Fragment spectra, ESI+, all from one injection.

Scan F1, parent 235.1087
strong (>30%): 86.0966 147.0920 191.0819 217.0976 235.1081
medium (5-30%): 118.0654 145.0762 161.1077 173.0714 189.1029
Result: Ion formula C12H15N2O3+; adduct and structure open. Confidence 1.00. It comes off at 4.3 min.
Peak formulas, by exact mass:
  235.1081 precursor
  217.0976 C12H13N2O2+ (loss of H2O)
  191.0819 C10H11N2O2+ (loss of C2H4O)
  189.1029 C11H13N2O+ (loss of CH2O2)
  173.0714 C10H9N2O+ (loss of C2H6O2)
  161.1077 C10H13N2+ (loss of C2H2O3)
  147.0920 C9H11N2+ (loss of C3H4O3)
  145.0762 C9H9N2+ (loss of C3H6O3)
  118.0654 C8H8N+

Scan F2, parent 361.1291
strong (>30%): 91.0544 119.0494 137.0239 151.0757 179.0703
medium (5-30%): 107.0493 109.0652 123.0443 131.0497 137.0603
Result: Ion formula C19H21O7+; adduct and structure open. Confidence 0.95. It comes off at 4.3 min.
Peak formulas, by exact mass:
  179.0703 C10H11O3+
  151.0757 C9H11O2+
  137.0603 C8H9O2+
  137.0239 C7H5O3+
  131.0497 C9H7O+
  123.0443 C7H7O2+
  119.0494 C8H7O+
  109.0652 C7H9O+
  107.0493 C7H7O+
  91.0544 C7H7+

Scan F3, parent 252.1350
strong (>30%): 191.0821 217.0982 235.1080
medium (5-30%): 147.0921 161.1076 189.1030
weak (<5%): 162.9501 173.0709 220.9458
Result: Ion formula C12H18N3O3+; adduct and structure open. Confidence 0.91. It comes off at 4.3 min.
Peak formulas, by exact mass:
  235.1080 C12H15N2O3+ (loss of NH3)
  217.0982 C12H13N2O2+ (loss of H2O + NH3)
  191.0821 C10H11N2O2+ (loss of C2H7NO)
  189.1030 C11H13N2O+ (loss of CH5NO2)
  173.0709 C10H9N2O+ (loss of C2H9NO2)
  161.1076 C10H13N2+ (loss of C2H5NO3)
  147.0921 C9H11N2+

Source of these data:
Organism or sample type: Mus musculus
MS platform: Q Exactive
Study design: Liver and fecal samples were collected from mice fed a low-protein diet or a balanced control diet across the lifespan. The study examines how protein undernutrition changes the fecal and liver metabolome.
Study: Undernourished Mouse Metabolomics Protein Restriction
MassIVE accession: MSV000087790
